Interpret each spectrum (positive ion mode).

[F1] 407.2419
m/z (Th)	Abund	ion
71.049	0.08	C4H7O+
81.070	0.10	C6H9+
85.065	0.07	C5H9O+
93.070	0.08	C7H9+
95.049	0.08	C6H7O+
95.085	0.12	C7H11+
99.044	0.12	C5H7O2+
99.080	0.08	C6H11O+
107.085	0.12	C8H11+
109.065	0.11	C7H9O+
109.101	0.08	C8H13+
111.080	0.08	C7H11O+
119.086	0.08	C9H11+
121.101	0.08	C9H13+
123.042	0.08
123.080	0.09	C8H11O+
125.096	0.10	C8H13O+
127.075	0.07	C7H11O2+
127.112	0.08	C8H15O+
133.101	0.08	C10H13+
135.081	0.10	C9H11O+
149.096	0.09	C10H13O+
153.091	0.10	C9H13O2+
155.106	0.07	C9H15O2+
163.111	0.07	C11H15O+
165.091	0.08	C10H13O2+
389.232	0.11	C23H33O5+ (H2O lost)
407.241	1.00	C23H35O6+ (precursor)
Annotation: Ion C23H35O6+, likely [M+H]+ of C23H34O6; structure open. It comes off at 308 s.

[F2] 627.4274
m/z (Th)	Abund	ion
57.070	0.30	C4H9+
59.049	0.47	C3H7O+
67.054	0.38	C5H7+
69.070	0.31	C5H9+
81.070	0.66	C6H9+
83.085	0.58	C6H11+
93.070	0.55	C7H9+
95.085	1.00	C7H11+
97.101	0.53	C7H13+
99.044	0.50	C5H7O2+
105.070	0.32	C8H9+
107.085	0.73	C8H11+
109.101	0.64	C8H13+
119.085	0.38	C9H11+
121.101	0.54	C9H13+
123.080	0.36	C8H11O+
125.096	0.85	C8H13O+
133.101	0.41	C10H13+
135.080	0.35	C9H11O+
135.117	0.43	C10H15+
137.132	0.70	C10H17+
145.101	0.35	C11H13+
149.096	0.37	C10H13O+
151.112	0.30	C10H15O+
163.112	0.49	C11H15O+
189.112	0.42	C9H17O4+
227.127	0.88	C12H19O4+
609.418	0.61	C35H61O6S+ (H2O lost)
Annotation: Ion C35H63O7S+; neutral C35H62O7S, RDBE 5; structure open. It comes off at 381 s.

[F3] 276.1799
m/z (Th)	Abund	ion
67.054	0.14	C5H7+
95.049	0.17	C6H7O+
95.085	0.21	C7H11+
97.065	0.38	C6H9O+
99.044	0.43	C5H7O2+
101.060	0.17	C5H9O2+
109.065	0.18	C7H9O+
111.081	0.21	C7H11O+
119.085	0.14	C9H11+
127.075	0.21	C7H11O2+
135.080	0.18	C9H11O+
139.075	0.17	C8H11O2+
145.101	0.13	C11H13+
149.096	0.14	C10H13O+
155.106	0.17	C9H15O2+
163.112	0.20	C11H15O+
177.127	0.17	C12H17O+ (CH9NO4 lost)
181.086	0.13	C10H13O3+ (C3H13NO2 lost)
181.122	0.13	C11H17O2+ (C2H9NO3 lost)
187.111	0.13	C13H15O+ (H11NO4 lost)
195.138	0.14	C12H19O2+ (CH7NO3 lost)
205.122	0.52	C13H17O2+ (H9NO3 lost)
211.133	0.13	C12H19O3+ (CH7NO2 lost)
223.133	0.83	C13H19O3+ (2 H2O + NH3 lost)
235.094	0.28
241.107	0.24
241.143	1.00	C13H21O4+ (H2O + NH3 lost)
259.155	0.31
Annotation: Ion formula C13H26NO5+; adduct and structure open. It comes off at 157 s.

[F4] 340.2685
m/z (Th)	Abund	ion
69.070	0.07	C5H9+
73.065	0.05	C4H9O+
81.070	0.05	C6H9+
83.085	0.04	C6H11+
85.101	0.41	C6H13+
89.060	1.00	C4H9O2+
93.070	0.04	C7H9+
95.085	0.04	C7H11+
99.044	0.04
107.085	0.16	C8H11+
109.065	0.04
111.080	0.04	C7H11O+
121.101	0.04	C9H13+
129.127	0.07	C8H17O+
133.086	0.46	C6H13O3+
137.060	0.10	C8H9O2+
149.096	0.04	C10H13O+
151.096	0.04
153.091	0.07	C9H13O2+
155.106	0.04	C9H15O2+
167.106	0.17	C10H15O2+
173.153	0.13	C10H21O2+
175.075	0.05
177.112	0.10	C8H17O4+
217.179	0.05
239.148	0.13	C10H23O6+
323.242	0.44	C16H35O6+ (NH3 lost)
324.246	0.05
Annotation: Ion C16H38NO6+, likely [M+NH4]+ of C16H34O6; structure open. It comes off at 290 s.
Structure candidates for C16H34O6 [M+NH4]+, most likely first: 2-[2-[2-[2-(2-hexoxyethoxy)ethoxy]ethoxy]ethoxy]ethanol, CCCCCCOCCOCCOCCOCCOCCO 0.30; CC(C)CCCOCCOCCOCCOCCOCCO 0.12; CCC(C)CCOCCOCCOCCOCCOCCO 0.11; other 0.47

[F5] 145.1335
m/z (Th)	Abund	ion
58.065	1.00	C3H8N+ (C4H9NO lost)
59.069	0.03
60.056	0.03
60.081	0.03
74.060	0.02
82.065	0.04	C5H8N+ (C2H9NO lost)
84.960	0.04
85.028	0.02
86.060	0.10	C4H8NO+ (C3H9N lost)
86.096	0.05	C5H12N+ (C2H5NO lost)
87.044	0.42
99.044	0.05
100.076	0.34	C5H10NO+ (C2H7N lost)
104.070	0.04
121.966	0.03
127.039	0.02
128.070	0.03
128.082	0.03
145.133	0.33	C7H17N2O+ (precursor)
Annotation: Ion formula C7H17N2O+; adduct and structure open. It comes off at 19 s.

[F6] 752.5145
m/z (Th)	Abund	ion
57.070	0.47	C4H9+
81.070	0.05	C6H9+
87.044	0.25	C4H7O2+
89.060	1.00	C4H9O2+
93.070	0.06	C7H9+
95.085	0.06	C7H11+
97.101	0.05	C7H13+
107.086	0.05	C8H11+
121.065	0.17	C8H9O+
123.080	0.04	C8H11O+
125.096	0.08	C8H13O+
130.086	0.06
131.070	0.12	C6H11O3+
133.086	0.63	C6H13O3+
147.080	0.12	C10H11O+
149.096	0.07	C10H13O+
163.111	0.05	C11H15O+
165.091	0.12	C10H13O2+
175.096	0.08	C8H15O4+
177.112	0.22	C8H17O4+
184.073	0.11	C9H12O4+•
221.136	0.04
227.127	0.08	C12H19O4+
233.190	0.24	C16H25O+
277.216	0.31	C18H29O2+
321.242	0.06	C20H33O3+
735.490	0.08	C38H71O13+ (NH3 lost)
752.505	0.10
Annotation: Ion C38H74NO13+, likely [M+NH4]+ of C38H70O13; structure open. It comes off at 399 s.
Structure candidates for C38H70O13 [M+NH4]+, most likely first: CC(C)(C)CC(C)(C)c1ccc(OCCOCCOCCOCCOCCOCCOCCOCCOCCOCCOCCOCCO)cc1 0.48; CCCCCCCCc1ccc(OCCOCCOCCOCCOCCOCCOCCOCCOCCOCCOCCOCCO)cc1 0.09; other 0.43

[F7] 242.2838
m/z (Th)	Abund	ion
57.070	0.11	C4H9+
59.049	0.02
67.054	0.01
71.049	0.01
71.085	0.14	C5H11+
81.070	0.01
85.065	0.01
95.085	0.01
99.044	0.01
99.080	0.01
107.085	0.01
109.065	0.01
109.101	0.01
123.080	0.01
125.096	0.01
130.159	0.07	C8H20N+
133.101	0.01
200.237	0.02	C13H30N+ (C3H6 lost)
201.241	0.01
207.138	0.01
214.217	0.01
226.081	0.01
242.284	1.00	C16H36N+ (precursor)
Annotation: Ion formula C16H36N+; adduct and structure open. It comes off at 332 s.

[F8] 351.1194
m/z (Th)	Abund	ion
57.070	0.04	C4H9+
67.054	0.04	C5H7+
69.070	0.04	C5H9+
71.085	0.07	C5H11+
79.054	0.03	C6H7+
81.070	0.04	C6H9+
83.085	0.03	C6H11+
85.101	0.03	C6H13+
89.059	0.06
93.070	0.05	C7H9+
95.085	0.06	C7H11+
99.044	0.03	C5H7O2+
99.080	0.05	C6H11O+
107.085	0.05	C8H11+
109.065	0.03	C7H9O+
109.101	0.05	C8H13+
119.085	0.04	C9H11+
121.101	0.03	C9H13+
123.080	0.03	C8H11O+
125.096	0.03	C8H13O+
133.086	0.03
133.101	0.03	C10H13+
135.116	0.04	C10H15+
140.038	0.03
147.117	0.03	C11H15+
151.111	0.06	C10H15O+
335.279	0.03
351.120	1.00	C19H20NaO5+ (precursor)
Annotation: Ion C19H20NaO5+, likely [M+Na]+ of C19H20O5; structure open. This ion alone may not settle the call. It comes off at 380 s.

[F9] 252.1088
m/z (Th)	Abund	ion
59.049	0.04
85.040	0.06
86.060	0.03
87.044	0.05
89.060	0.05
99.044	0.04	C5H7O2+
102.055	0.02
103.039	0.05
109.065	0.02
117.054	0.04	C5H9O3+
120.081	0.03
121.039	0.02
131.974	0.02
133.086	0.03
136.062	1.00	C5H6N5+
139.050	0.04
148.097	0.07
168.010	0.03
192.102	0.05
211.094	0.02
234.114	0.03
235.072	0.08
235.107	0.06
Annotation: Level 3: C10H13N5O3 | [M+H]+ | Deoxyadenosine or isomer | Nc1ncnc2c1ncn2C1CC(O)C(CO)O1 The isomer cordycepin (Nc1ncnc2c1ncn2C1OC(CO)CC1O) fits about as well. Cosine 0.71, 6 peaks. It comes off at 26 s.

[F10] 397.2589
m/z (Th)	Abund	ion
55.055	0.04	C4H7+
57.070	0.06	C4H9+
67.054	0.07	C5H7+
74.096	0.52	C4H12N+
79.054	0.04
81.070	0.06	C6H9+
83.085	0.05	C6H11+
95.085	0.04	C7H11+
97.101	0.13	C7H13+
106.065	1.00	C7H8N+
107.068	0.04
107.085	0.07	C8H11+
109.101	0.06	C8H13+
125.096	0.20	C8H13O+
132.044	0.27	C8H6NO+
153.091	0.04	C9H13O2+
175.039	0.04
189.112	0.18
205.134	0.05	C12H17N2O+
225.102	0.06	C14H13N2O+
227.127	0.05
245.116	0.05
245.138	0.06
298.191	0.70	C18H24N3O+ (C5H9NO lost)
299.194	0.10
324.170	0.30	C19H22N3O2+ (C4H11N lost)
325.174	0.04
397.261	0.04	C23H33N4O2+ (precursor)
Annotation: Ion C23H33N4O2+, likely [M+H]+ of C23H32N4O2; structure open. It comes off at 341 s.
Structure candidates for C23H32N4O2 [M+H]+, most likely first: CCCCNC(=O)Nc1ccc(Cc2ccc(NC(=O)NCCCC)cc2)cc1 0.52; CC(C)CNC(=O)Nc1ccc(Cc2ccc(NC(=O)NCC(C)C)cc2)cc1 0.13; other 0.35

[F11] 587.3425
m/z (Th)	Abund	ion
55.054	0.05	C4H7+
59.049	0.10	C3H7O+
67.054	0.12	C5H7+
81.070	0.07	C6H9+
83.085	0.08	C6H11+
89.060	0.16	C4H9O2+
93.070	0.05	C7H9+
95.085	0.04	C7H11+
97.101	0.23	C7H13+
107.085	0.10	C8H11+
109.101	0.17	C8H13+
125.096	0.38	C8H13O+
133.086	0.09	C6H13O3+
153.091	0.07	C9H13O2+
171.101	0.06	C9H15O3+
173.117	0.06	C9H17O3+
189.112	0.39	C9H17O4+
199.169	1.00	C12H23O2+
200.172	0.17
227.127	0.53	C12H19O4+
228.131	0.04
245.137	0.04	C12H21O5+
381.226	0.08	C21H33O6+
397.222	0.15	C21H33O7+
399.238	0.29	C21H35O7+
415.232	0.13	C21H35O8+
551.320	0.05	C30H47O9+ (2 H2O lost)
569.328	0.13
Annotation: Ion formula C30H51O11+; adduct and structure open. This ion alone may not settle the call. It comes off at 373 s.

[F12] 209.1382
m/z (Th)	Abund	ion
55.018	0.29	C3H3O+
59.049	0.50	C3H7O+
87.044	0.10	C4H7O2+
89.060	1.00	C4H9O2+
93.070	0.11	C7H9+
95.049	0.08	C6H7O+
96.081	0.33
99.044	0.12	C5H7O2+
103.075	0.41	C5H11O2+
107.085	0.11	C8H11+
109.065	0.16	C7H9O+
113.107	0.10
121.065	0.16	C8H9O+ (CH12O4 lost)
123.080	0.14	C8H11O+ (CH10O4 lost)
133.086	0.38	C6H13O3+ (C3H8O2 lost)
145.028	0.09
148.112	0.15
149.059	0.19
149.096	0.18
151.075	0.25
151.111	0.09
167.976	0.11
169.049	0.09
177.054	0.38
185.987	0.15
186.965	0.15
191.070	0.17
191.106	0.12
Annotation: Ion formula C9H21O5+; adduct and structure open. It comes off at 52 s.
Structure candidates for C9H20O5 [M+H]+, most likely first: COCCOCCOCCOCCO 0.46; 3-[2-[2-(2-hydroxyethoxy)ethoxy]ethoxy]propan-1-ol, OCCCOCCOCCOCCO (in silico) 0.04; other 0.50

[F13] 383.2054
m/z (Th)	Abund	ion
71.049	0.36	C4H7O+
81.070	0.10	C6H9+
83.049	0.08	C5H7O+
93.070	0.10	C7H9+
95.049	0.08	C6H7O+
95.085	0.10	C7H11+
97.065	0.07	C6H9O+
99.044	1.00	C5H7O2+
101.060	0.06	C5H9O2+
107.085	0.09	C8H11+
109.065	0.10	C7H9O+
109.101	0.06	C8H13+
111.080	0.09	C7H11O+
119.085	0.06	C9H11+
121.101	0.06	C9H13+
123.080	0.11	C8H11O+
125.060	0.08	C7H9O2+
125.096	0.08	C8H13O+
137.096	0.06	C9H13O+
149.096	0.08	C10H13O+
165.091	0.10	C10H13O2+
167.106	0.07	C10H15O2+
183.101	0.10	C10H15O3+
209.117	0.09	C12H17O3+
231.101	0.06
249.147	0.08
267.158	0.06
383.203	0.38	C20H31O7+ (precursor)
Annotation: Tentative composition C20H31O7+. This ion alone may not settle the call. It comes off at 263 s.

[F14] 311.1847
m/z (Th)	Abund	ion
71.049	0.23	C4H7O+
93.070	0.26	C7H9+
95.049	0.22	C6H7O+
95.085	0.25	C7H11+
99.044	0.68	C5H7O2+
99.080	0.21	C6H11O+
107.085	0.26	C8H11+
109.065	0.39	C7H9O+
109.101	0.19	C8H13+
123.080	0.59	C8H11O+
125.060	0.19	C7H9O2+
125.096	0.51	C8H13O+
127.075	0.19	C7H11O2+
127.112	0.20	C8H15O+
135.080	0.24	C9H11O+
139.050	0.24
149.096	0.28	C10H13O+
151.075	0.30	C9H11O2+
153.091	0.31	C9H13O2+
155.106	0.26	C9H15O2+
165.091	0.54	C10H13O2+
165.127	0.24	C11H17O+
189.127	0.34	C13H17O+
275.164	0.48	C17H23O3+ (2 H2O lost)
275.200	0.30
293.137	0.39
293.174	0.29	C17H25O4+ (H2O lost)
311.183	1.00	C17H27O5+ (precursor)
Annotation: Tentative composition C17H27O5+. It comes off at 186 s.

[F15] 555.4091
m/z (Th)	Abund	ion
57.070	0.22	C4H9+
59.049	0.04	C3H7O+
67.054	0.03
71.085	0.27	C5H11+
73.065	0.07	C4H9O+
81.070	0.03
83.085	0.06	C6H11+
85.101	0.26	C6H13+
87.044	0.07	C4H7O2+
89.060	1.00	C4H9O2+
93.070	0.05	C7H9+
95.085	0.05	C7H11+
97.101	0.05	C7H13+
99.117	0.03
107.085	0.03
109.101	0.05	C8H13+
117.091	0.07	C6H13O2+
125.096	0.07	C8H13O+
130.086	0.07
133.086	0.53	C6H13O3+
141.163	0.03
155.010	0.08
177.112	0.14	C8H17O4+
189.112	0.03
213.185	0.12	C13H25O2+
227.200	0.09	C14H27O2+
229.216	0.04
313.273	0.05
Annotation: Ion C28H59O10+, likely [M+H]+ of C28H58O10; structure open. It comes off at 393 s.
Structure candidates for C28H58O10 [M+H]+, most likely first: CCCCCCCCCCOCCOCCOCCOCCOCCOCCOCCOCCOCCO 0.52; CC(C)CCCCCCCOCCOCCOCCOCCOCCOCCOCCOCCOCCO 0.06; other 0.42

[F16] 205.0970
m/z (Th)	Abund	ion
58.065	0.03
74.024	0.03
76.076	0.32
102.055	0.08	C4H8NO2+
118.065	0.03
132.081	0.03
141.091	0.02
144.081	0.08	C10H10N+ (CH3NO2 lost)
146.060	0.49	C9H8NO+ (C2H5NO lost)
147.063	0.03
149.023	0.02
159.091	0.06	C10H11N2+ (CH2O2 lost)
170.060	0.02
170.117	0.05
188.070	1.00	C11H10NO2+ (NH3 lost)
188.128	0.12
189.074	0.07
205.097	0.02	C11H13N2O2+ (precursor)
Annotation: Ion C11H13N2O2+, likely [M+H]+ of C11H12N2O2; structure open. It comes off at 34 s.
Structure candidates for C11H12N2O2 [M+H]+, most likely first: Tryptophan, NC(Cc1c[nH]c2ccccc12)C(=O)O 0.42; 2-(1H-indol-3-ylmethylamino)acetic acid, O=C(O)CNCc1c[nH]c2ccccc12 0.05; other 0.53

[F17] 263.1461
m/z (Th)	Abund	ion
55.054	0.06	C4H7+
57.070	0.07	C4H9+
69.070	0.05	C5H9+
71.086	0.10	C5H11+
81.070	0.04	C6H9+
83.085	0.14	C6H11+
89.060	0.16
95.085	0.06	C7H11+
97.101	0.07	C7H13+
99.044	0.03
107.085	0.04	C8H11+
109.101	0.04	C8H13+
121.101	0.03	C9H13+
133.101	0.03	C10H13+
149.042	0.04	C9H9S+
151.058	0.04	C9H11S+
151.096	0.05
153.036	0.04	C8H9OS+
161.042	0.06	C10H9S+
163.057	0.08	C10H11S+
167.052	0.07	C9H11OS+ (C7H12 lost)
175.057	0.22	C11H11S+ (C5H12O lost)
177.073	0.08	C11H13S+ (C5H10O lost)
189.073	0.16	C12H13S+ (C4H10O lost)
203.088	0.06	C13H15S+ (C3H8O lost)
212.155	0.04	C16H20+•
245.133	0.03
263.146	1.00	C16H23OS+ (precursor)
Annotation: Ion formula C16H23OS+; adduct and structure open. It comes off at 337 s.

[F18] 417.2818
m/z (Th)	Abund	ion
55.054	0.01	C4H7+
67.054	0.01	C5H7+
81.070	0.01	C6H9+
83.085	0.01	C6H11+
85.065	0.01	C5H9O+
91.054	0.01	C7H7+
93.070	0.02	C7H9+
95.085	0.01	C7H11+
97.101	0.01	C7H13+
99.044	0.01	C5H7O2+
107.085	0.01	C8H11+
109.065	0.01	C7H9O+
109.101	0.02	C8H13+
111.080	0.01	C7H11O+
119.085	0.18	C9H11+
120.089	0.11
121.092	0.03
123.080	0.01	C8H11O+
125.096	0.02	C8H13O+
135.080	0.01	C9H11O+
167.070	0.01	C9H11O3+
189.112	0.01	C9H17O4+
201.111	0.01	C10H17O4+
229.143	0.01	C12H21O4+
261.146	0.01
335.222	0.01
383.242	0.01
417.281	1.00	C20H42NaO7+ (precursor)
Annotation: Ion C20H42NaO7+, likely [M+Na]+ of C20H42O7; structure open. Class: Organooxygen compounds. This ion alone may not settle the call. It comes off at 343 s.

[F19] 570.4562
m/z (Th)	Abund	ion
57.070	0.17	C4H9+
71.085	0.19	C5H11+
73.065	0.04	C4H9O+
85.101	0.14	C6H13+
87.044	0.05	C4H7O2+
89.060	1.00	C4H9O2+
90.063	0.02
99.117	0.03	C7H15+
107.070	0.02	C4H11O3+
117.091	0.03	C6H13O2+
130.086	0.05
133.086	0.67	C6H13O3+
134.089	0.02
177.112	0.23	C8H17O4+
183.210	0.03	C13H27+
221.138	0.04	C10H21O5+
271.263	0.02	C17H35O2+
283.175	0.03	C12H27O7+
315.288	0.02
327.200	0.03	C14H31O8+
371.227	0.24
372.230	0.02
553.431	0.07	C29H61O9+ (NH3 lost)
570.457	0.03	C29H64NO9+ (precursor)
Annotation: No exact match. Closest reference: Polidocanol, CCCCCCCCCCCCOCCOCCOCCOCCOCCOCCOCCOCCOCCO ([M+NH4]+ 600.4681), shifted by -30.0106 (-CH2O). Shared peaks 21, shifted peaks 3. Likely C29H60O9, observed as [M+NH4]+. Treat the relationship as a lead only. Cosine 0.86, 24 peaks. It comes off at 452 s.

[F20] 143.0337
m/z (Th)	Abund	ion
55.055	0.02	C4H7+ (C2O4 lost)
57.070	0.01
69.034	0.04	C4H5O+ (C2H2O3 lost)
69.070	0.01
69.975	0.01
70.065	0.01
71.049	0.15	C4H7O+ (C2O3 lost)
73.065	0.02
81.070	0.02
83.049	0.03
83.085	0.02
84.044	0.01
85.028	0.02	C4H5O2+ (C2H2O2 lost)
85.040	0.01
85.065	0.07
97.028	0.04	C5H5O2+ (CH2O2 lost)
97.065	0.02
97.101	0.04
98.060	0.06
98.096	0.01
107.085	0.08
120.023	0.02
125.023	0.23	C6H5O3+ (H2O lost)
125.060	0.01
125.096	0.07
126.027	0.02
126.055	0.01
143.034	1.00	C6H7O4+ (precursor)
Annotation: Ion C6H7O4+, likely [M+H]+ of C6H6O4; structure open. It comes off at 381 s.

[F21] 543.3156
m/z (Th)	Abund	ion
55.054	0.27	C4H7+
59.049	0.25	C3H7O+
67.054	0.12	C5H7+
69.070	0.11	C5H9+
79.054	0.08	C6H7+
81.070	0.10	C6H9+
83.085	0.72	C6H11+
93.070	0.10	C7H9+
95.085	0.07	C7H11+
97.101	0.68	C7H13+
107.085	0.20	C8H11+
111.080	0.38	C7H11O+
125.096	1.00	C8H13O+
129.091	0.22	C7H13O2+
135.080	0.09	C9H11O+
139.075	0.16	C8H11O2+
143.106	0.16	C8H15O2+
153.091	0.19	C9H13O2+
157.086	0.16	C8H13O3+
171.101	0.11	C9H15O3+
175.096	0.61	C8H15O4+
189.112	0.99	C9H17O4+
213.112	0.33	C11H17O4+
227.127	0.52	C12H19O4+
355.211	0.33	C19H31O6+
369.227	0.22	C20H33O6+
525.305	0.37	C28H45O9+ (H2O lost)
543.317	0.56	C28H47O10+ (precursor)
Annotation: Tentative composition C28H47O10+. It comes off at 329 s.

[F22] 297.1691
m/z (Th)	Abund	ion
69.033	0.85	C4H5O+
71.049	0.62	C4H7O+
81.070	0.47	C6H9+
83.049	0.27	C5H7O+
93.070	0.42	C7H9+
95.049	0.27	C6H7O+
95.085	0.44	C7H11+
97.028	0.88	C5H5O2+
97.065	0.26	C6H9O+
99.044	0.97	C5H7O2+
99.080	0.34	C6H11O+
105.070	0.27	C8H9+
107.049	0.47	C7H7O+
107.085	0.38	C8H11+
109.065	0.53	C7H9O+
111.080	0.80	C7H11O+
123.080	1.00	C8H11O+
125.060	0.36	C7H9O2+
125.096	0.31	C8H13O+
127.111	0.29	C8H15O+
133.065	0.36	C9H9O+
133.101	0.29	C10H13+
151.112	0.29	C10H15O+
153.091	0.49	C9H13O2+
165.091	0.27	C10H13O2+
210.120	0.63
261.148	0.26	C16H21O3+ (2 H2O lost)
297.168	0.62	C16H25O5+ (precursor)
Annotation: Ion formula C16H25O5+; adduct and structure open. It comes off at 252 s.

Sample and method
Source given for the study: built environment
Mass spectrometer: Q Exactive
Sample metadata: surface location: lounge2; material: wood surface swab; extract: 50% ethanol; setting: office building; method: C18 positive ESI Q Exactive Plus
Dataset: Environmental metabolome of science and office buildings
Tags: built environment
